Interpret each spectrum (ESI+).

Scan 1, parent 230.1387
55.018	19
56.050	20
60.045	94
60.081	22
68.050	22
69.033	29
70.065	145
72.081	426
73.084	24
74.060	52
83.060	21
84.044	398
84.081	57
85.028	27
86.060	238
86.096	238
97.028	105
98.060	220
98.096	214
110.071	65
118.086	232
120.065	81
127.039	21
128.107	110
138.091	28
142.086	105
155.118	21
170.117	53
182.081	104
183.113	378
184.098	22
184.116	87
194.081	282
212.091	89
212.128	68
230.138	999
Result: Composition C11H20NO4+; not identified further. Retention time: 1.6 min.
Peak assignments: m/z 55.018 C3H3O+ | m/z 56.050 C3H6N+ | m/z 60.045 C2H6NO+ | m/z 60.081 C3H10N+ | m/z 68.050 C4H6N+ | m/z 69.033 C4H5O+ | m/z 70.065 C4H8N+ | m/z 72.081 C4H10N+ | m/z 74.060 C3H8NO+ | m/z 84.044 C4H6NO+ | m/z 84.081 C5H10N+ | m/z 85.028 C4H5O2+ | m/z 86.060 C4H8NO+ | m/z 86.096 C5H12N+ | m/z 97.028 C5H5O2+ | m/z 98.060 C5H8NO+ | m/z 98.096 C6H12N+ | m/z 118.086 C5H12NO2+ | m/z 120.065 C4H10NO3+ | m/z 127.039 C6H7O3+ | m/z 128.107 C7H14NO+ | m/z 138.091 C8H12NO+ loss of C3H8O3 | m/z 142.086 C7H12NO2+ loss of C4H8O2 | m/z 170.117 C9H16NO2+ loss of C2H4O2 | m/z 182.081 C9H12NO3+ loss of C2H8O | m/z 212.128 C11H18NO3+ loss of H2O | m/z 230.138 C11H20NO4+ precursor

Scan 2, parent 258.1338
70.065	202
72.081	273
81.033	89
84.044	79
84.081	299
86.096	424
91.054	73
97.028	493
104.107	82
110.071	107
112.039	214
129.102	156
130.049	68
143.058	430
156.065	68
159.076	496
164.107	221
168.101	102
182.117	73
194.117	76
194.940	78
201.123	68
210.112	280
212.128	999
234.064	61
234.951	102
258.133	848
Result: Composition C12H20NO5+; not identified further. Likely class: Carboxylic acids and derivatives. Retention time: 1.7 min.
Peak assignments: m/z 70.065 C4H8N+ | m/z 72.081 C4H10N+ | m/z 81.033 C5H5O+ | m/z 84.044 C4H6NO+ | m/z 84.081 C5H10N+ | m/z 86.096 C5H12N+ | m/z 91.054 C7H7+ | m/z 97.028 C5H5O2+ | m/z 104.107 C5H14NO+ | m/z 112.039 C5H6NO2+ | m/z 130.049 C5H8NO3+ | m/z 156.065 C7H10NO3+ | m/z 164.107 C10H14NO+ loss of C2H6O4 | m/z 168.101 C9H14NO2+ loss of C3H6O3 | m/z 182.117 C10H16NO2+ loss of C2H4O3 | m/z 194.117 C11H16NO2+ loss of CH2O2 + H2O | m/z 210.112 C11H16NO3+ loss of CH4O2 | m/z 212.128 C11H18NO3+ loss of CH2O2 | m/z 258.133 C12H20NO5+ precursor

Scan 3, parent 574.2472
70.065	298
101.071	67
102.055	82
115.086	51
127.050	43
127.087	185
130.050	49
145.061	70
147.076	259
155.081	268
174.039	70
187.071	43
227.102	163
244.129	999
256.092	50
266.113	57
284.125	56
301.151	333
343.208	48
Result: Ion C22H36N7O11+, likely [M+H]+ of C22H35N7O11; structure open. Retention time: 1.8 min.
Peak assignments: m/z 70.065 C4H8N+ | m/z 101.071 C4H9N2O+ | m/z 102.055 C4H8NO2+ | m/z 115.086 C5H11N2O+ | m/z 127.050 C5H7N2O2+ | m/z 127.087 C6H11N2O+ | m/z 130.050 C5H8NO3+ | m/z 145.061 C5H9N2O3+ | m/z 147.076 C5H11N2O3+ | m/z 155.081 C7H11N2O2+ | m/z 187.071 C7H11N2O4+ | m/z 227.102 C10H15N2O4+ | m/z 244.129 C10H18N3O4+ | m/z 256.092 C10H14N3O5+ | m/z 266.113 C12H16N3O4+ | m/z 301.151 C12H21N4O5+
Possible structures for C22H35N7O11 [M+H]+ (probability): NCC(=O)NC(CO)C(=O)NC(CCC(=O)O)C(=O)NCC(=O)N1CCCC1C(=O)NC(CCC(N)=O)C(=O)O (in silico), p=0.10 | not listed, p=0.90

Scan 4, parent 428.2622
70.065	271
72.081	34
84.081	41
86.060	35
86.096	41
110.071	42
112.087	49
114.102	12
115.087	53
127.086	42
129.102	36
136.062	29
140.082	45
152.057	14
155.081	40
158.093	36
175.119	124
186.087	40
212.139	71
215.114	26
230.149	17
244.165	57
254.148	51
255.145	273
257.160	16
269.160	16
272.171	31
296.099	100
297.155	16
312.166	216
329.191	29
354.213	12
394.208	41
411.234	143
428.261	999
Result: Ion C18H34N7O5+, likely [M+H]+ of C18H33N7O5; structure open. Likely class: Polypeptides. Retention time: 1.9 min.
Peak assignments: m/z 70.065 C4H8N+ | m/z 72.081 C4H10N+ | m/z 84.081 C5H10N+ | m/z 86.060 C4H8NO+ | m/z 86.096 C5H12N+ | m/z 110.071 C5H8N3+ | m/z 112.087 C5H10N3+ | m/z 114.102 C5H12N3+ | m/z 115.087 C5H11N2O+ | m/z 127.086 C6H11N2O+ | m/z 129.102 C6H13N2O+ | m/z 136.062 C5H6N5+ | m/z 140.082 C6H10N3O+ | m/z 152.057 C5H6N5O+ | m/z 155.081 C7H11N2O2+ | m/z 158.093 C6H12N3O2+ | m/z 175.119 C6H15N4O2+ | m/z 186.087 C7H12N3O3+ | m/z 212.139 C10H18N3O2+ | m/z 215.114 C8H15N4O3+ | m/z 230.149 C10H20N3O3+ | m/z 244.165 C11H22N3O3+ | m/z 254.148 C10H18N6O2+• | m/z 255.145 C11H19N4O3+ | m/z 257.160 C11H21N4O3+ | m/z 269.160 C12H21N4O3+ | m/z 272.171 C11H22N5O3+ | m/z 312.166 C13H22N5O4+ | m/z 354.213 C16H28N5O4+ loss of C2H6N2O | m/z 411.234 C18H31N6O5+ loss of NH3 | m/z 428.261 C18H34N7O5+ precursor

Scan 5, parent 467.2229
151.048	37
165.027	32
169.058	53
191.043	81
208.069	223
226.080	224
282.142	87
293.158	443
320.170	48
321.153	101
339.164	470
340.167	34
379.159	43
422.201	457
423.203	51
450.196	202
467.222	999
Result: Ion C18H32N6NaO7+, likely [M+Na]+ of C18H32N6O7; structure open. Likely class: Polypeptides. Retention time: 1.9 min.
Peak assignments: m/z 151.048 C5H8N2NaO2+ | m/z 165.027 C5H6N2NaO3+ | m/z 169.058 C5H10N2NaO3+ | m/z 191.043 C7H8N2NaO3+ | m/z 208.069 C7H11N3NaO3+ | m/z 226.080 C7H13N3NaO4+ | m/z 293.158 C12H22N4NaO3+ | m/z 321.153 C13H22N4NaO4+ | m/z 339.164 C13H24N4NaO5+ | m/z 379.159 C15H24N4NaO6+ loss of C3H8N2O | m/z 422.201 C17H29N5NaO6+ loss of CH3NO | m/z 450.196 C18H29N5NaO7+ loss of NH3 | m/z 467.222 C18H32N6NaO7+ precursor

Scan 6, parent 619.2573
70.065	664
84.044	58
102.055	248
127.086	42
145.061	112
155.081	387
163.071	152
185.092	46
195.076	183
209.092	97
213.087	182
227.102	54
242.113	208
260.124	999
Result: Composition C24H39N6O13+; not identified further. Likely class: Polypeptides. Retention time: 2.0 min.
Peak assignments: m/z 70.065 C4H8N+ | m/z 84.044 C4H6NO+ | m/z 102.055 C4H8NO2+ | m/z 127.086 C6H11N2O+ | m/z 145.061 C5H9N2O3+ | m/z 155.081 C7H11N2O2+ | m/z 163.071 C5H11N2O4+ | m/z 185.092 C8H13N2O3+ | m/z 195.076 C9H11N2O3+ | m/z 209.092 C10H13N2O3+ | m/z 213.087 C9H13N2O4+ | m/z 227.102 C10H15N2O4+ | m/z 242.113 C10H16N3O4+ | m/z 260.124 C10H18N3O5+

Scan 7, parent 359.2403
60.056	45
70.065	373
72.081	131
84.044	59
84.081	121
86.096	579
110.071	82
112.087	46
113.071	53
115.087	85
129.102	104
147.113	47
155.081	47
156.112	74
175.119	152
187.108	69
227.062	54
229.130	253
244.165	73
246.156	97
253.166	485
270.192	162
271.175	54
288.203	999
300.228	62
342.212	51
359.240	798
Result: Ion C15H31N6O4+, likely [M+H]+ of C15H30N6O4; structure open. Likely class: Polypeptides. Retention time: 2.0 min.
Peak assignments: m/z 70.065 C4H8N+ | m/z 72.081 C4H10N+ | m/z 84.044 C4H6NO+ | m/z 84.081 C5H10N+ | m/z 86.096 C5H12N+ | m/z 110.071 C5H8N3+ | m/z 112.087 C5H10N3+ | m/z 113.071 C5H9N2O+ | m/z 115.087 C5H11N2O+ | m/z 129.102 C6H13N2O+ | m/z 147.113 C6H15N2O2+ | m/z 155.081 C7H11N2O2+ | m/z 156.112 C7H14N3O+ | m/z 175.119 C6H15N4O2+ | m/z 187.108 C8H15N2O3+ | m/z 229.130 C9H17N4O3+ | m/z 244.165 C11H22N3O3+ | m/z 246.156 C9H20N5O3+ | m/z 253.166 C12H21N4O2+ | m/z 270.192 C12H24N5O2+ loss of C3H7NO2 | m/z 288.203 C12H26N5O3+ loss of C3H5NO | m/z 359.240 C15H31N6O4+ precursor

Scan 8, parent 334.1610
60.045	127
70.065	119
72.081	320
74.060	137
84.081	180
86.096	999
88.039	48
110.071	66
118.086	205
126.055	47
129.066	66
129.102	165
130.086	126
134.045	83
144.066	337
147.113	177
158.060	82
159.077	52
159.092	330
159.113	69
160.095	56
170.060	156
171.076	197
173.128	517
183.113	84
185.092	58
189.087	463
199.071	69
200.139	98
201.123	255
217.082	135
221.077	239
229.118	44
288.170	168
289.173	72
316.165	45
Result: Ion C13H24N3O7+, likely [M+H]+ of C13H23N3O7; structure open. Retention time: 2.0 min.
Peak assignments: m/z 60.045 C2H6NO+ | m/z 70.065 C4H8N+ | m/z 72.081 C4H10N+ | m/z 74.060 C3H8NO+ | m/z 84.081 C5H10N+ | m/z 86.096 C5H12N+ | m/z 88.039 C3H6NO2+ | m/z 110.071 C5H8N3+ | m/z 118.086 C5H12NO2+ | m/z 126.055 C6H8NO2+ | m/z 129.066 C5H9N2O2+ | m/z 129.102 C6H13N2O+ | m/z 130.086 C6H12NO2+ | m/z 134.045 C4H8NO4+ | m/z 144.066 C6H10NO3+ | m/z 147.113 C6H15N2O2+ | m/z 158.060 C10H8NO+ | m/z 159.077 C6H11N2O3+ | m/z 159.092 C10H11N2+ | m/z 159.113 C7H15N2O2+ | m/z 170.060 C11H8NO+ | m/z 171.076 C7H11N2O3+ | m/z 173.128 C8H17N2O2+ | m/z 183.113 C9H15N2O2+ | m/z 185.092 C8H13N2O3+ | m/z 189.087 C7H13N2O4+ | m/z 199.071 C8H11N2O4+ | m/z 200.139 C9H18N3O2+ | m/z 201.123 C9H17N2O3+ | m/z 217.082 C8H13N2O5+ | m/z 221.077 C7H13N2O6+ | m/z 229.118 C10H17N2O4+
Possible structures for C13H23N3O7 [M+H]+ (probability): Asp-Thr-Val, CC(C)C(NC(=O)C(NC(=O)C(N)CC(=O)O)C(C)O)C(=O)O, p=0.07 | Thr-Asp-Val, CC(C)C(NC(=O)C(CC(=O)O)NC(=O)C(N)C(C)O)C(=O)O, p=0.05 | Ser-Glu-Val, CC(C)C(NC(=O)C(CCC(=O)O)NC(=O)C(N)CO)C(=O)O, p=0.04 | not listed, p=0.84

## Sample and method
Organism listed for the study: Mammalia
Instrument: Q Exactive
Preparation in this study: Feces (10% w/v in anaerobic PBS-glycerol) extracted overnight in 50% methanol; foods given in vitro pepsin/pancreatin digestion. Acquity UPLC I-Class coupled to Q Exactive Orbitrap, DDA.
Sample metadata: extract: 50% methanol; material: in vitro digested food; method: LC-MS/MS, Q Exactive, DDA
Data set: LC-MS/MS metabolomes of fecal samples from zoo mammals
